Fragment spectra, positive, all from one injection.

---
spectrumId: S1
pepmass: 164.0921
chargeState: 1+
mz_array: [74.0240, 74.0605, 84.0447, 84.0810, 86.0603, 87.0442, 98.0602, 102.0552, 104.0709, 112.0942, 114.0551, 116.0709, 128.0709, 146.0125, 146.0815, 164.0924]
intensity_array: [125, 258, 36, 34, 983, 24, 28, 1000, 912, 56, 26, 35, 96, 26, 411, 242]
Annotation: Likely formula C6H13NO4 ([M+H]+, ion C6H14NO4+). Class: Carboxylic acids and derivatives. (p = 1.00). tR 1.0 min.
Candidates for C6H13NO4 [M+H]+, with the chance of each: 10% 2-[[(2S)-1,1-dihydroxypropan-2-yl]amino]propanoic acid, CC(NC(C)C(O)O)C(=O)O | 9% 3-(2,3-dihydroxypropylamino)propanoic acid, O=C(O)CCNCC(O)CO | 4% CC(NCCC(=O)O)C(O)O (in silico) | 77% something else
Assigned peaks: 164.0924: C6H14NO4+ (precursor) | 146.0815: C6H12NO3+ (loss of H2O) | 128.0709: C6H10NO2+ (loss of 2 H2O) | 104.0709: C4H10NO2+ (loss of C2H4O2) | 102.0552: C4H8NO2+ (loss of C2H6O2) | 86.0603: C4H8NO+ (loss of C2H6O3) | 74.0605: C3H8NO+ (loss of C3H6O3) | 74.0240: C2H4NO2+ (loss of C4H10O2)

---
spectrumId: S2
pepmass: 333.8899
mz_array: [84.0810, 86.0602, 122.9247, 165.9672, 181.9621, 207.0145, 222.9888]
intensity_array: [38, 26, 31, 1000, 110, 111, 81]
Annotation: No annotation. tR 1.1 min.

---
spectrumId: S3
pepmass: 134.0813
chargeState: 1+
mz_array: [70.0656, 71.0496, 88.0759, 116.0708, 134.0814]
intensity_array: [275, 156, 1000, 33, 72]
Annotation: Likely formula C5H11NO3 ([M+H]+, ion C5H12NO3+). Class: Carboxylic acids and derivatives. (p = 0.99). tR 1.1 min.
Candidates for C5H11NO3 [M+H]+, with the chance of each: 14% 2-amino-4-hydroxypentanoic acid, CC(O)CC(N)C(=O)O | 4% CCC(O)C(N)C(=O)O | 4% 2-Amino-4-hydroxy-3-methylbutanoic acid, CC(CO)C(N)C(=O)O | 4% NC(CCCO)C(=O)O | 74% something else
Assigned peaks: 134.0814: C5H12NO3+ (precursor) | 88.0759: C4H10NO+ (loss of CH2O2) | 71.0496: C4H7O+ (loss of CH5NO2) | 70.0656: C4H8N+ (loss of CH2O2 + H2O)

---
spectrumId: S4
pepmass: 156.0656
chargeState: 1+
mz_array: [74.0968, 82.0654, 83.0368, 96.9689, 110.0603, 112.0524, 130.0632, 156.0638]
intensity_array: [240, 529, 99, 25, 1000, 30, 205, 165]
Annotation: Likely formula C7H9NO3 ([M+H]+, ion C7H10NO3+). (p = 0.71). tR 1.1 min.
Candidates for C7H9NO3 [M+H]+, with the chance of each: 24% 2-(furan-2-ylamino)propanoic acid, CC(Nc1ccco1)C(=O)O | 76% something else
Assigned peaks: 110.0603: C6H8NO+ (loss of CH2O2) | 82.0654: C5H8N+ (loss of C2H2O3)

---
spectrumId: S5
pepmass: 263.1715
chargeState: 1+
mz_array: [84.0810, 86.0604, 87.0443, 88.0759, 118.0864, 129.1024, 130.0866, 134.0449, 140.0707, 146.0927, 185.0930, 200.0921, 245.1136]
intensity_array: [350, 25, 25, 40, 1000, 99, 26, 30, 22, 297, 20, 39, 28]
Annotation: Ion formula C10H23N4O4+; adduct and structure open. Another ion of the same compound would help confirm this. (p = 0.90). tR 1.2 min.
Assigned peaks: 146.0927: C5H12N3O2+ | 129.1024: C6H13N2O+ | 118.0864: C5H12NO2+ | 84.0810: C5H10N+

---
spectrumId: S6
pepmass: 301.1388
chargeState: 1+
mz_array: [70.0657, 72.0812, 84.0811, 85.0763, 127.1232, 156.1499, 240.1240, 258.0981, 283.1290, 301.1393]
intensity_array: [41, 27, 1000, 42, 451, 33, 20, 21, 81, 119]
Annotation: Tentative composition C13H21N2O6+. (p = 0.59). tR 1.2 min.
Assigned peaks: 301.1393: C13H21N2O6+ (precursor) | 283.1290: C13H19N2O5+ (loss of H2O) | 127.1232: C7H15N2+ | 85.0763: C4H9N2+ | 84.0811: C5H10N+ | 70.0657: C4H8N+

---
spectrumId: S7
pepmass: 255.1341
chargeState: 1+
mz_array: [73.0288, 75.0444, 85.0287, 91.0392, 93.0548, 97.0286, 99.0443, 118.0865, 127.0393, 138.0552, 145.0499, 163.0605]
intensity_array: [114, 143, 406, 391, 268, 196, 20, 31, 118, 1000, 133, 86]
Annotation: C12H19N2O4+ fits the precursor and fragments; [M+H]+ of C12H18N2O4. Structure not assigned. tR 1.2 min.
Assigned peaks: 145.0499: C6H9O4+ | 138.0552: C7H8NO2+ | 127.0393: C6H7O3+ | 97.0286: C5H5O2+ | 93.0548: C3H9O3+ | 91.0392: C3H7O3+ | 85.0287: C4H5O2+ | 75.0444: C3H7O2+ | 73.0288: C3H5O2+

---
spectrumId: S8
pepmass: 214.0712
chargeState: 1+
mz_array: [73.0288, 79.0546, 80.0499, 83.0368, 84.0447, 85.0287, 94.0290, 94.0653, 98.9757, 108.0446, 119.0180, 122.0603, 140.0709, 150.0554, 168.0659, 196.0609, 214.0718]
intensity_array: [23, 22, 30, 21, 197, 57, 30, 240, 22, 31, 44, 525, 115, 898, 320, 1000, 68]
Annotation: Ion formula C9H12NO5+; adduct and structure open. Class: Carboxylic acids and derivatives. (p = 1.00). tR 1.5 min.
Assigned peaks: 214.0718: C9H12NO5+ (precursor) | 196.0609: C9H10NO4+ (loss of H2O) | 168.0659: C8H10NO3+ (loss of CH2O2) | 150.0554: C8H8NO2+ (loss of CH2O2 + H2O) | 140.0709: C7H10NO2+ (loss of C2H2O3) | 122.0603: C7H8NO+ (loss of C2H4O4) | 94.0653: C6H8N+ | 85.0287: C4H5O2+ | 84.0447: C4H6NO+

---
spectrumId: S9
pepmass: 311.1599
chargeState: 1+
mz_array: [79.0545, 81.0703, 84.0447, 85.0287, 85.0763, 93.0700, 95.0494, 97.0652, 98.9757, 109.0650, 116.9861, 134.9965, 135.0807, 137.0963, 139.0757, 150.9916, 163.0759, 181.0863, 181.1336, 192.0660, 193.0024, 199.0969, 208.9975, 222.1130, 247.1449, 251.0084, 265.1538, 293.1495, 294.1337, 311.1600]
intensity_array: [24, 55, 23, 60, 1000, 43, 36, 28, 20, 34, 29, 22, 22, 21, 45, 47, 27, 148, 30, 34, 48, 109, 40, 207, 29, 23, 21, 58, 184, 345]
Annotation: Tentative composition C15H23N2O5+. (p = 0.61). tR 1.6 min.
Assigned peaks: 311.1600: C15H23N2O5+ (precursor) | 294.1337: C15H20NO5+ (loss of NH3) | 293.1495: C15H21N2O4+ (loss of H2O) | 222.1130: C12H16NO3+ (loss of C3H7NO2) | 199.0969: C10H15O4+ | 181.0863: C10H13O3+ | 139.0757: C8H11O2+ | 93.0700: C7H9+ | 85.0763: C4H9N2+ | 85.0287: C4H5O2+ | 81.0703: C6H9+

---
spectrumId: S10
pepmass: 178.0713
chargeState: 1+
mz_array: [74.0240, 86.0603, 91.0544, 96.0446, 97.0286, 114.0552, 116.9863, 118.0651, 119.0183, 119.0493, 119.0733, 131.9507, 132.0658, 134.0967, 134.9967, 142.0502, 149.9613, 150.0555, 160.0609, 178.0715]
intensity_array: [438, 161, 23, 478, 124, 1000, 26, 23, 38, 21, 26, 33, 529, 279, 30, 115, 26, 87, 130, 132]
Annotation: Ion formula C6H12NO5+; adduct and structure open. Class: Carboxylic acids and derivatives. (p = 1.00). tR 1.6 min.
Assigned peaks: 178.0715: C6H12NO5+ (precursor) | 160.0609: C6H10NO4+ (loss of H2O) | 142.0502: C6H8NO3+ (loss of 2 H2O) | 132.0658: C5H10NO3+ (loss of CH2O2) | 114.0552: C5H8NO2+ (loss of CH2O2 + H2O) | 97.0286: C5H5O2+ (loss of CH7NO3) | 96.0446: C5H6NO+ (loss of CH6O4) | 86.0603: C4H8NO+ (loss of C2H4O4) | 74.0240: C2H4NO2+

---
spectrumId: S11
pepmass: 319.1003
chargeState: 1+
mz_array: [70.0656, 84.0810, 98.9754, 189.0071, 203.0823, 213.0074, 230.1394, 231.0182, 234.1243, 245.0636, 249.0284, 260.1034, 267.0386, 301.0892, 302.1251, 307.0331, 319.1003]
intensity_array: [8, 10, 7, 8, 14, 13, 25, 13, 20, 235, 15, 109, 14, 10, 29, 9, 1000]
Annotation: Not annotated. tR 1.7 min.

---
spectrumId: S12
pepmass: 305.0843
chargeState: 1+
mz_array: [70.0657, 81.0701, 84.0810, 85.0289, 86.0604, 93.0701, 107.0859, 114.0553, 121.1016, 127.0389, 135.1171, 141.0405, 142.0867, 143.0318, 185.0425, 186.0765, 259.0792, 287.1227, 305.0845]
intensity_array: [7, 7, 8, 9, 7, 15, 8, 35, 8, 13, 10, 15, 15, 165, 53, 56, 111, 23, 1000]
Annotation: Likely formula C10H18O9 ([M+Na]+, ion C10H18NaO9+). (p = 0.97). tR 1.8 min.
Candidates for C10H18O9 [M+Na]+, with the chance of each: 13% O=C(O)C(O)CCOC1OC(CO)C(O)C(O)C1O (in silico) | 4% CC(O)(COC1OC(CO)C(O)C(O)C1O)C(=O)O | 83% something else
Assigned peaks: 305.0845: C10H18NaO9+ (precursor) | 259.0792: C9H16NaO7+ (loss of CH2O2) | 185.0425: C6H10NaO5+ | 143.0318: C4H8NaO4+ | 141.0405: C3H9O6+ | 127.0389: C6H7O3+ | 107.0859: C8H11+ | 93.0701: C7H9+ | 85.0289: C4H5O2+ | 81.0701: C6H9+

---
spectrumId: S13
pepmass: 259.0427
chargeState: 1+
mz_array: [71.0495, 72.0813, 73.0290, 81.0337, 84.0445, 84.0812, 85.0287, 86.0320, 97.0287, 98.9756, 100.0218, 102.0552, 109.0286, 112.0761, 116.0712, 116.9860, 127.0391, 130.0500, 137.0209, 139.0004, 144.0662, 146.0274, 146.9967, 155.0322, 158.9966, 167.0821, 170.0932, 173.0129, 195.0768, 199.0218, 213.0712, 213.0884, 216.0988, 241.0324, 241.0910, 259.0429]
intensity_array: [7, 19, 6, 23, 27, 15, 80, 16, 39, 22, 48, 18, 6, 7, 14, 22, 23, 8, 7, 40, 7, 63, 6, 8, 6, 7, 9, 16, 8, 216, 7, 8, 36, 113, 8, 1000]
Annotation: Likely formula C8H12O8 ([M+Na]+, ion C8H12NaO8+). (p = 0.95). tR 1.9 min.
Assigned peaks: 259.0429: C8H12NaO8+ (precursor) | 241.0324: C8H10NaO7+ (loss of H2O) | 199.0218: C6H8NaO6+ (loss of C2H4O2) | 139.0004: C4H4NaO4+ | 127.0391: C6H7O3+ | 97.0287: C5H5O2+ | 85.0287: C4H5O2+ | 81.0337: C5H5O+

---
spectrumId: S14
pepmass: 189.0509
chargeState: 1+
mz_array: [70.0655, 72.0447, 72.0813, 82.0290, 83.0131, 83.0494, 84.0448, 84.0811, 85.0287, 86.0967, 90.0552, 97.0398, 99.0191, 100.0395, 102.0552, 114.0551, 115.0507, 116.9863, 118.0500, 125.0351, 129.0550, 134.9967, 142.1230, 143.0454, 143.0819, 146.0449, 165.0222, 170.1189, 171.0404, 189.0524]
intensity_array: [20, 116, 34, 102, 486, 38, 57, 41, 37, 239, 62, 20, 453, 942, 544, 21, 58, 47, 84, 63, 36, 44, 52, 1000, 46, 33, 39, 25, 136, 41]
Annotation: Likely formula C6H8N2O5 ([M+H]+, ion C6H9N2O5+). (p = 0.83). tR 2.2 min.
Candidates for C6H8N2O5 [M+H]+, with the chance of each: 18% O=C1NC(=O)C(CC(O)C(=O)O)N1 (in silico) | 82% something else
Assigned peaks: 189.0524: C6H9N2O5+ (precursor) | 171.0404: C6H7N2O4+ (loss of H2O) | 143.0454: C5H7N2O3+ (loss of CH2O2) | 125.0351: C5H5N2O2+ (loss of CH2O2 + H2O) | 118.0500: C4H8NO3+ (loss of C2HNO2) | 115.0507: C4H7N2O2+ (loss of C2H2O3) | 102.0552: C4H8NO2+ (loss of C2HNO3) | 100.0395: C4H6NO2+ (loss of C2H3NO3) | 99.0191: C3H3N2O2+ (loss of C3H6O3) | 90.0552: C3H8NO2+ (loss of C3HNO3) | 84.0448: C4H6NO+ | 83.0131: C4H3O2+ | 82.0290: C4H4NO+ | 72.0447: C3H6NO+

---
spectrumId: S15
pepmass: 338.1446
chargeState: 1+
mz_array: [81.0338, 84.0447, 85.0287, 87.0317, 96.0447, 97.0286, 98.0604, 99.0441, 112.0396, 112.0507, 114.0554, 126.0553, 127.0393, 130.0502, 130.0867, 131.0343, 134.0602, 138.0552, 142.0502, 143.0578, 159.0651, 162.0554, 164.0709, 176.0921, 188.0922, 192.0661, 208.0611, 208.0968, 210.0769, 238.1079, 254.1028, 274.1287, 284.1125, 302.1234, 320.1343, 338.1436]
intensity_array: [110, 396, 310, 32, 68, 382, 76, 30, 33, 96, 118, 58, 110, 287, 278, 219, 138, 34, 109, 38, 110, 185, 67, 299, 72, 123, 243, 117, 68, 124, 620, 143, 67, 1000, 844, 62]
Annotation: Likely formula C13H23NO9 ([M+H]+, ion C13H24NO9+). Class: Carboxylic acids and derivatives. (p = 0.99). tR 2.3 min.
Candidates for C13H23NO9 [M+H]+, with the chance of each: 15% CCOC(=O)CCC(NCC(=O)C(O)C(O)C(O)CO)C(=O)O (in silico) | 85% something else
Assigned peaks: 338.1436: C13H24NO9+ (precursor) | 320.1343: C13H22NO8+ (loss of H2O) | 302.1234: C13H20NO7+ (loss of 2 H2O) | 284.1125: C13H18NO6+ (loss of 3 H2O) | 274.1287: C12H20NO6+ (loss of CH2O2 + H2O) | 254.1028: C12H16NO5+ (loss of CH8O4) | 238.1079: C12H16NO4+ | 210.0769: C10H12NO4+ | 208.0968: C11H14NO3+ | 208.0611: C10H10NO4+ | 192.0661: C10H10NO3+ | 188.0922: C8H14NO4+ | 176.0921: C7H14NO4+ | 164.0709: C9H10NO2+ | 162.0554: C9H8NO2+ | 159.0651: C7H11O4+ | 142.0502: C6H8NO3+ | 134.0602: C8H8NO+ | 131.0343: C5H7O4+ | 130.0867: C6H12NO2+ | 130.0502: C5H8NO3+ | 127.0393: C6H7O3+ | 126.0553: C6H8NO2+ | 114.0554: C5H8NO2+ | 98.0604: C5H8NO+ | 97.0286: C5H5O2+ | 96.0447: C5H6NO+ | 85.0287: C4H5O2+ | 84.0447: C4H6NO+ | 81.0338: C5H5O+

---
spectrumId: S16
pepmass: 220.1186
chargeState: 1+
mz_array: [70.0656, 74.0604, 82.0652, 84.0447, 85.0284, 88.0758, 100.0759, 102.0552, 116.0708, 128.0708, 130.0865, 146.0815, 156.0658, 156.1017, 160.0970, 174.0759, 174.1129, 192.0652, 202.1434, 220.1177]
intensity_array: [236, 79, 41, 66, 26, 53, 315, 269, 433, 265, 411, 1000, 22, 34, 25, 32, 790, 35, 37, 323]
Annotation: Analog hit: 2-Amino-4-ethoxy-3-hydroxybutanoic acid | CCOCC(O)C(N)C(=O)O | [M+H]+ | delta +56.0262 | +C3H4O. 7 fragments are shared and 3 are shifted. Likely C9H17NO5, observed as [M+H]+. The scaffold is a hypothesis. tR 2.3 min.
Assigned peaks: 220.1177: C9H18NO5+ (precursor) | 174.1129: C8H16NO3+ (loss of CH2O2) | 174.0759: C7H12NO4+ (loss of C2H6O) | 156.1017: C8H14NO2+ (loss of CH2O2 + H2O) | 146.0815: C6H12NO3+ (loss of C3H6O2) | 130.0865: C6H12NO2+ (loss of C3H6O3) | 128.0708: C6H10NO2+ (loss of C3H8O3) | 116.0708: C5H10NO2+ | 102.0552: C4H8NO2+ | 100.0759: C5H10NO+ | 88.0758: C4H10NO+ | 82.0652: C5H8N+ | 74.0604: C3H8NO+ | 70.0656: C4H8N+

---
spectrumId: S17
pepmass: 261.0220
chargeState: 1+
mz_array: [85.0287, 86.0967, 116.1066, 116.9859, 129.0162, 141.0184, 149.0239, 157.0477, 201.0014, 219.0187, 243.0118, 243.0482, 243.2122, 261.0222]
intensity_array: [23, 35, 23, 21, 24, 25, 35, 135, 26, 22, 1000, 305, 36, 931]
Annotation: Likely formula C7H10O9 ([M+Na]+, ion C7H10NaO9+). (p = 0.90). tR 3.1 min.
Assigned peaks: 261.0222: C7H10NaO9+ (precursor) | 243.0118: C7H8NaO8+ (loss of H2O)

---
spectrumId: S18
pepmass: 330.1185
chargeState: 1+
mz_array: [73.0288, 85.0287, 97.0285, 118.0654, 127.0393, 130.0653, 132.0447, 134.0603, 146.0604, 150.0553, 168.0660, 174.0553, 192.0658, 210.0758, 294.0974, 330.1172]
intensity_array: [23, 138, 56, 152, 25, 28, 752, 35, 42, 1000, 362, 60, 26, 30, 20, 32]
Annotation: Ion formula C14H20NO8+; adduct and structure open. (p = 1.00). tR 3.2 min.
Assigned peaks: 330.1172: C14H20NO8+ (precursor) | 174.0553: C10H8NO2+ | 168.0660: C8H10NO3+ | 150.0553: C8H8NO2+ | 146.0604: C9H8NO+ | 132.0447: C8H6NO+ | 118.0654: C8H8N+ | 97.0285: C5H5O2+ | 85.0287: C4H5O2+

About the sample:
Species named by the depositors: Solanum lycopersicum
Mass spectrometer: Q Exactive
Method: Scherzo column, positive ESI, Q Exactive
Material: soil
Extract: methanol-water (1:1)
Dataset: Tomato Endophyte Positive Mode
